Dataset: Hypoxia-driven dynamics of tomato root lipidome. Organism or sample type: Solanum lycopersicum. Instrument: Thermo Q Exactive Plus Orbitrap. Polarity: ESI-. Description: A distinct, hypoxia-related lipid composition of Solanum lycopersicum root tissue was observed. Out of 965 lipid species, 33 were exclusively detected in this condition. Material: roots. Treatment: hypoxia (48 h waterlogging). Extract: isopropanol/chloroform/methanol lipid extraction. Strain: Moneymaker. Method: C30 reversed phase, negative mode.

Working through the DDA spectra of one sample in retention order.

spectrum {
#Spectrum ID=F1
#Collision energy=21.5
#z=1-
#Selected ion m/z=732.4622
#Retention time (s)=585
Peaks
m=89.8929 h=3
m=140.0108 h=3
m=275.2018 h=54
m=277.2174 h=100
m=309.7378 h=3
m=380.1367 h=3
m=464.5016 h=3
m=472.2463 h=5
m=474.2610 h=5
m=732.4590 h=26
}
Head-group and chain ions give phosphatidylethanolamine: PE 18:3_18:4, C41H68NO8P, [M-H]-.
Assigned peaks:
  275.2018 = C18H27O2-
  277.2174 = C18H29O2-
  472.2463 = C23H39NO7P-
  732.4590 = C41H67NO8P- (precursor)

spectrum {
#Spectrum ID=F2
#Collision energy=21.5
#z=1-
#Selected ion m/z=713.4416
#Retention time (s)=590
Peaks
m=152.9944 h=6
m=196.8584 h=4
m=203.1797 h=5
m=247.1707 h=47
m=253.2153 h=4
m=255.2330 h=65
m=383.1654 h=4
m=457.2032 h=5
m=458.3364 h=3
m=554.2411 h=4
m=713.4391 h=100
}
Fragments are those of a phosphatidylglycerol (or its isomer BMP). Mass fits PG 16:0_16:4, C38H67O10P, as [M-H]-.
Assigned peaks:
  203.1797 = C15H23-
  247.1707 = C16H23O2-
  255.2330 = C16H31O2-
  383.1654 = C26H23O3-
  713.4391 = C38H66O10P- (precursor)

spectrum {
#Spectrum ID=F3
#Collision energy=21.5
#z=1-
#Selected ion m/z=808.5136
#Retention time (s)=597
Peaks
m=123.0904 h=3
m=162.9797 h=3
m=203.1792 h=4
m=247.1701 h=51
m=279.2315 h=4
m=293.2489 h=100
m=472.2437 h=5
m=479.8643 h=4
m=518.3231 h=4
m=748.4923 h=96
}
Level 3: PC 16:4_19:2 | C43H74NO8P | [M+HCOO]-.
Assigned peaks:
  247.1701 = C16H23O2-
  293.2489 = C19H33O2-
  748.4923 = C42H71NO8P- loss of C2H4O2

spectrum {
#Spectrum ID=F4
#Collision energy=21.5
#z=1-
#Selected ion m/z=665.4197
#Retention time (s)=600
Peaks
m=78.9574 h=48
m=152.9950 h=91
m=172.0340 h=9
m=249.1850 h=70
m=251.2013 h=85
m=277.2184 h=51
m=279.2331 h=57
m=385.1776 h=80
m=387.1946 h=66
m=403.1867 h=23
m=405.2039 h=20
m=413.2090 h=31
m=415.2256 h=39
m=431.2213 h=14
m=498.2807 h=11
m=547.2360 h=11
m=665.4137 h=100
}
[M-H]- of PA 34:5, C37H63O8P (rule-based lipid annotation). Sum composition; the individual chains are not resolved.
Assigned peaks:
  152.9950 = C3H6O5P-
  249.1850 = C16H25O2-
  251.2013 = C16H27O2-
  279.2331 = C18H31O2-
  385.1776 = C19H30O6P-
  387.1946 = C19H32O6P-
  405.2039 = C19H34O7P-
  413.2090 = C21H34O6P-
  415.2256 = C21H36O6P-
  431.2213 = C21H36O7P-
  665.4137 = C37H62O8P- (precursor)

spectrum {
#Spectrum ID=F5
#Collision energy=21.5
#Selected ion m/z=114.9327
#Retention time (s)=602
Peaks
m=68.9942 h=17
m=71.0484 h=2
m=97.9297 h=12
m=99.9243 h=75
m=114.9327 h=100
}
No confident match or formula.

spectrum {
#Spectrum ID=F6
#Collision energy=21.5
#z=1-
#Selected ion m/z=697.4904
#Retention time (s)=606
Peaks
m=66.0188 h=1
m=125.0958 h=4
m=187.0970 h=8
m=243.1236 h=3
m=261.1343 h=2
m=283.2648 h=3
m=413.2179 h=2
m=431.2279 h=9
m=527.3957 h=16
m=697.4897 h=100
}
Composition C39H69O10-; not identified further. Likely class: Glycerolipids. (p = 0.97).
Assigned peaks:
  187.0970 = C9H15O4-
  243.1236 = C12H19O5-
  261.1343 = C12H21O6-
  283.2648 = C18H35O2-
  413.2179 = C21H33O8-
  431.2279 = C21H35O9-
  527.3957 = C30H55O7- loss of C9H14O3
  697.4897 = C39H69O10- (precursor)

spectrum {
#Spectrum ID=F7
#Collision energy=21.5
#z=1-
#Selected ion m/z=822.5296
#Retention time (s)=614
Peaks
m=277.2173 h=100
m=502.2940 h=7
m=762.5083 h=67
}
Ion C45H77NO10P-, likely [M+HCOO]- of C44H76NO8P; structure open. Likely class: Glycerophospholipids. (p = 0.98).
Assigned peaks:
  277.2173 = C18H29O2-
  502.2940 = C25H45NO7P-
  762.5083 = C43H73NO8P- loss of C2H4O2

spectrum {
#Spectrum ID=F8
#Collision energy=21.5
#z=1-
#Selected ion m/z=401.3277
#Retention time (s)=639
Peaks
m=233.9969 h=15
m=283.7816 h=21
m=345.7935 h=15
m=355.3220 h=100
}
Composition C23H45O5-; not identified further. (p = 0.98).
Assigned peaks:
  355.3220 = C22H43O3- loss of CH2O2

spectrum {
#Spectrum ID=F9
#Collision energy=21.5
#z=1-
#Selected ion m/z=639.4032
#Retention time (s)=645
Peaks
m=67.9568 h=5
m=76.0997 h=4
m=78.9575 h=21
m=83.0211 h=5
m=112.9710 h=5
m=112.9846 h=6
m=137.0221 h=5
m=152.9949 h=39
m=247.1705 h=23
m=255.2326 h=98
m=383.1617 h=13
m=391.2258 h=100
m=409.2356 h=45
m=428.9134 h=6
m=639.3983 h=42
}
Head-group and chain ions give phosphatidic acid: PA 16:0_16:4, C35H61O8P, [M-H]-.
Assigned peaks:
  152.9949 = C3H6O5P-
  247.1705 = C16H23O2-
  255.2326 = C16H31O2-
  391.2258 = C19H36O6P-
  409.2356 = C19H38O7P-
  639.3983 = C35H60O8P- (precursor)

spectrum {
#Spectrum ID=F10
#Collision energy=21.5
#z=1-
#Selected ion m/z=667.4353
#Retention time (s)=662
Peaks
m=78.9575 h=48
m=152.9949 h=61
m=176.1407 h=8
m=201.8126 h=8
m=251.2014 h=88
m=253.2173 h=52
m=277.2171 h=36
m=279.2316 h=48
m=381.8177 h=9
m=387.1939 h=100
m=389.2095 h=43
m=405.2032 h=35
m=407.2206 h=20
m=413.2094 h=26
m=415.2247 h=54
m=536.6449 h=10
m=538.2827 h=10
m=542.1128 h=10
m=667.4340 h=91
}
Lipid: PA 34:4 (C37H65O8P, [M-H]-).
Assigned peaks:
  152.9949 = C3H6O5P-
  251.2014 = C16H27O2-
  253.2173 = C16H29O2-
  277.2171 = C18H29O2-
  387.1939 = C19H32O6P-
  389.2095 = C19H34O6P-
  407.2206 = C19H36O7P-
  413.2094 = C21H34O6P-
  415.2247 = C21H36O6P-
  667.4340 = C37H64O8P- (precursor)

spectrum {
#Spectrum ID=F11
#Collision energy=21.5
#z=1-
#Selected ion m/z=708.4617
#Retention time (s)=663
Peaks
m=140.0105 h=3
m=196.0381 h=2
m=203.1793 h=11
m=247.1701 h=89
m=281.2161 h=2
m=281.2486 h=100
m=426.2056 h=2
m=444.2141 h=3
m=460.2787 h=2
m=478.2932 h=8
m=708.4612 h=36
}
Head-group and chain ions give phosphatidylethanolamine: PE 16:4_18:1, C39H68NO8P, [M-H]-.
Assigned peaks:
  247.1701 = C16H23O2-
  281.2486 = C18H33O2-
  478.2932 = C23H45NO7P-
  708.4612 = C39H67NO8P- (precursor)

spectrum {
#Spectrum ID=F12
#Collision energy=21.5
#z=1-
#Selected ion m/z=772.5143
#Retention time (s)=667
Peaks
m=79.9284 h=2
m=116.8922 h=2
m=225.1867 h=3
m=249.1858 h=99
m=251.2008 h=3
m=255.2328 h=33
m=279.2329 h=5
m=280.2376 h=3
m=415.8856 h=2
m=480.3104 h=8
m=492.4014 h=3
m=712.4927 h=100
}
phosphatidylcholine; PC 16:0_16:3; C40H74NO8P; [M+HCOO]-. Chain lengths come from the fragments; sn-positions and double-bond positions are open.
Assigned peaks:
  249.1858 = C16H25O2-
  255.2328 = C16H31O2-
  279.2329 = C18H31O2-
  480.3104 = C23H47NO7P-
  712.4927 = C39H71NO8P- loss of C2H4O2

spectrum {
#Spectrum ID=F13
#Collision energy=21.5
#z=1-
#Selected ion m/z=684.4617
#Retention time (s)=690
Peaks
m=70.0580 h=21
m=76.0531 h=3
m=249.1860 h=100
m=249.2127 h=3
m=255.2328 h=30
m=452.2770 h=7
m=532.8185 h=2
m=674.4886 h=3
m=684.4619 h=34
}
Ion C37H67NO8P-, likely [M-H]- of C37H68NO8P; structure open. (p = 0.97).
Assigned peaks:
  249.1860 = C16H25O2-
  255.2328 = C16H31O2-
  452.2770 = C21H43NO7P-
  684.4619 = C37H67NO8P- (precursor)

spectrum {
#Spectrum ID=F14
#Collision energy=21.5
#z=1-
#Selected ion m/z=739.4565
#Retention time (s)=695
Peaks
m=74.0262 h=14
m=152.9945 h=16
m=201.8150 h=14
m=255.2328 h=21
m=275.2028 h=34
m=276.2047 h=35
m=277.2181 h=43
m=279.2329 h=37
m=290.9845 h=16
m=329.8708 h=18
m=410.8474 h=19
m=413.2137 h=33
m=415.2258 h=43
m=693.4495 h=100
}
Composition C40H68O10P-; not identified further. (p = 0.99).
Assigned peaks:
  255.2328 = C16H31O2-
  277.2181 = C18H29O2-
  279.2329 = C18H31O2-
  415.2258 = C21H36O6P-
  693.4495 = C39H66O8P- loss of CH2O2

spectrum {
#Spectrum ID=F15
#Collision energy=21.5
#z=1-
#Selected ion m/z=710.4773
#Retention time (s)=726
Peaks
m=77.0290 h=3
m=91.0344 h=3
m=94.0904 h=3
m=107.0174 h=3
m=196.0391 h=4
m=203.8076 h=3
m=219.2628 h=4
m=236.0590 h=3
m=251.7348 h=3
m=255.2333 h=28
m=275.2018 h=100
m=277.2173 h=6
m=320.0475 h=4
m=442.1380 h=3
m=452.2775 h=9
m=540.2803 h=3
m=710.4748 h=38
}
Head-group and chain ions give phosphatidylethanolamine: PE 16:0_18:4, C39H70NO8P, [M-H]-. Double-bond positions are not determined.
Assigned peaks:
  255.2333 = C16H31O2-
  275.2018 = C18H27O2-
  277.2173 = C18H29O2-
  452.2775 = C21H43NO7P-
  710.4748 = C39H69NO8P- (precursor)

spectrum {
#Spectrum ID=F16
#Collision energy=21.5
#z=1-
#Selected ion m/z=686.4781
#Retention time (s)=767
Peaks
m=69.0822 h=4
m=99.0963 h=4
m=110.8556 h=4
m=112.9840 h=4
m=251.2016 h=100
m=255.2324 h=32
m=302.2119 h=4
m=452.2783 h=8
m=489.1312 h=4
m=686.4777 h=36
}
Ion C37H69NO8P-, likely [M-H]- of C37H70NO8P; structure open. Likely class: Glycerophospholipids. (p = 0.98).
Assigned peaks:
  251.2016 = C16H27O2-
  255.2324 = C16H31O2-
  302.2119 = C19H28NO2-
  452.2783 = C21H43NO7P-
  686.4777 = C37H69NO8P- (precursor)

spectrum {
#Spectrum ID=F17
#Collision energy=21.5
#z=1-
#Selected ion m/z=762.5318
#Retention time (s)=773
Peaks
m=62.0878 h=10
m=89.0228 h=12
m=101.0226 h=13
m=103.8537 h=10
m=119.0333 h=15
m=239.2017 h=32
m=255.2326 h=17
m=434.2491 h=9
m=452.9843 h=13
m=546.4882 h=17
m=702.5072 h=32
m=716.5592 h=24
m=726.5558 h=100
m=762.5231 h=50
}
phosphatidylcholine; PC 15:1_16:0; C39H76NO8P; [M+HCOO]-.
Assigned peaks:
  239.2017 = C15H27O2-
  255.2326 = C16H31O2-
  546.4882 = C35H64NO3-
  702.5072 = C38H73NO8P- loss of C2H4O2
  762.5231 = C40H77NO10P- (precursor)

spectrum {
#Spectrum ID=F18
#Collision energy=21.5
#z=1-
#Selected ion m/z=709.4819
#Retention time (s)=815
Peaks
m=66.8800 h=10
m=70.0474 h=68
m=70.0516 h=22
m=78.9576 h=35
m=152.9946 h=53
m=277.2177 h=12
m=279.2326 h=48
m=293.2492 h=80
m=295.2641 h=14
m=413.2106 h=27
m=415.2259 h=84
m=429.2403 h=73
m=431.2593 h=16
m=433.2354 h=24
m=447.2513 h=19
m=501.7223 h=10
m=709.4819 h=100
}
Head-group and chain ions give phosphatidic acid: PA 18:2_19:2, C40H71O8P, [M-H]-. Chain lengths come from the fragments; sn-positions and double-bond positions are open.
Assigned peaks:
  277.2177 = C18H29O2-
  279.2326 = C18H31O2-
  293.2492 = C19H33O2-
  295.2641 = C19H35O2-
  413.2106 = C21H34O6P-
  415.2259 = C21H36O6P-
  429.2403 = C22H38O6P-
  433.2354 = C21H38O7P-
  447.2513 = C22H40O7P-
  709.4819 = C40H70O8P- (precursor)

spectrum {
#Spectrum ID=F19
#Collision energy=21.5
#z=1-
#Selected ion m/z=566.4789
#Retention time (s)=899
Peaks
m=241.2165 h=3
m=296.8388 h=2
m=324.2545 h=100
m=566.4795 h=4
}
Ion C34H64NO5-, likely [M-H]- of C34H65NO5; structure open. (p = 1.00).
Ranked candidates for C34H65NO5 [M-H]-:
  CC(C)CCCCCCCCCCCC(=O)OC(CCCCCCCCCCCC(C)C)CC(=O)NCC(=O)O 0.46
  NAGly 15:0/17:0, CCCCCCCCCCCCCCC(=O)OC(CCCCCCCC)CCCCCCCC(=O)NCC(=O)O 0.08
  not listed 0.46
Assigned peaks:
  324.2545 = C19H34NO3-
  566.4795 = C34H64NO5- (precursor)

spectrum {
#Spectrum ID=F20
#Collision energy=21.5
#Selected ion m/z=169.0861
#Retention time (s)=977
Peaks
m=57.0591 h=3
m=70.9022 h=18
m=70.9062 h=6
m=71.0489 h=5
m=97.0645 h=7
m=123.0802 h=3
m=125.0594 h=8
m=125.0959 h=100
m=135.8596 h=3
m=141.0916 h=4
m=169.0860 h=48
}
Unknown.

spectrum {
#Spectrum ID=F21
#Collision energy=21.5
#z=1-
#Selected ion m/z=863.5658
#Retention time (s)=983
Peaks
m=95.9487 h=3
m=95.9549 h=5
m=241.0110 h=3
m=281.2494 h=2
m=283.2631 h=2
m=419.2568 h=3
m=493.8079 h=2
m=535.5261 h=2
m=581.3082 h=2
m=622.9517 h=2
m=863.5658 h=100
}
Level 3: PI 18:0_18:1 | C45H85O13P | [M-H]-.
Assigned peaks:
  241.0110 = C6H10O8P-
  281.2494 = C18H33O2-
  419.2568 = C21H40O6P-
  535.5261 = C39H67-
  581.3082 = C27H50O11P-
  863.5658 = C45H84O13P- (precursor)

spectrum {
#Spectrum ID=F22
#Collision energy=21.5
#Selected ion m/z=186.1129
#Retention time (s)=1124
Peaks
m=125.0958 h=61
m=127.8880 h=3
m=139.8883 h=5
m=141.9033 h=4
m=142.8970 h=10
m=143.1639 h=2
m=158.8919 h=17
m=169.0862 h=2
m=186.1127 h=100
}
Unknown.

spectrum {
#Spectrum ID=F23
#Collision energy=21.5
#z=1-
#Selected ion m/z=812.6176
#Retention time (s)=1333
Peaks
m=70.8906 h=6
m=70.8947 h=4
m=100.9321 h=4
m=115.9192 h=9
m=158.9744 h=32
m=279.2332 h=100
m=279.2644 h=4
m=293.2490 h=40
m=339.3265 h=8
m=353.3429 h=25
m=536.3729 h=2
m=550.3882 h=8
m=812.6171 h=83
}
Composition C46H87NO8P-; not identified further. Likely class: Glycerophospholipids. (p = 0.97).
Assigned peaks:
  279.2332 = C18H31O2-
  293.2490 = C19H33O2-
  339.3265 = C22H43O2-
  353.3429 = C23H45O2-
  550.3882 = C28H57NO7P-
  812.6171 = C46H87NO8P- (precursor)

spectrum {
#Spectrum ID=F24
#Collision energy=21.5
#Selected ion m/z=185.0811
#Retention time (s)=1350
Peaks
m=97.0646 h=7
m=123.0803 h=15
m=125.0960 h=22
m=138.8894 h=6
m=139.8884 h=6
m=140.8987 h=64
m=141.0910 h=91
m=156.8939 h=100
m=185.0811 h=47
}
Unassigned.

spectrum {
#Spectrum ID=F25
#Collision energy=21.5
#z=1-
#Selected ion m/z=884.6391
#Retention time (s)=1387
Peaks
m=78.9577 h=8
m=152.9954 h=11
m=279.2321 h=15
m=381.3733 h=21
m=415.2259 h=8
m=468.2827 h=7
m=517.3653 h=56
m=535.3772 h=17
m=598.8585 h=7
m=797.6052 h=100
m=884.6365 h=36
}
Fragments are those of a phosphatidylserine. Mass fits PS 18:2_25:0, C49H92NO10P, as [M-H]-. Chain lengths come from the fragments; sn-positions and double-bond positions are open.
Assigned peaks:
  152.9954 = C3H6O5P-
  279.2321 = C18H31O2-
  381.3733 = C25H49O2-
  415.2259 = C21H36O6P-
  517.3653 = C28H54O6P-
  535.3772 = C28H56O7P-
  797.6052 = C46H86O8P- loss of C3H5NO2
  884.6365 = C49H91NO10P- (precursor)

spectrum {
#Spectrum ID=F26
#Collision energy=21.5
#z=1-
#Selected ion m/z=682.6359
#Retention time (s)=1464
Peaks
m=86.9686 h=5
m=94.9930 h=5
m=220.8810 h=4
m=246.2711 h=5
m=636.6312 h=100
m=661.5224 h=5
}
Composition C42H84NO5-; not identified further. (p = 0.99).
Assigned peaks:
  636.6312 = C41H82NO3- loss of CH2O2

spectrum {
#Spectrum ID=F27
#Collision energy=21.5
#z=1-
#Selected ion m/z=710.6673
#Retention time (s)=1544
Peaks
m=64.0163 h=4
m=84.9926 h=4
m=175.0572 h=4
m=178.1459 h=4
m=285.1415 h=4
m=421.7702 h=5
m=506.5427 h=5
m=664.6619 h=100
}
Composition C44H88NO5-; not identified further. Likely class: Sphingolipids. (p = 0.99).
Assigned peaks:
  664.6619 = C43H86NO3- loss of CH2O2
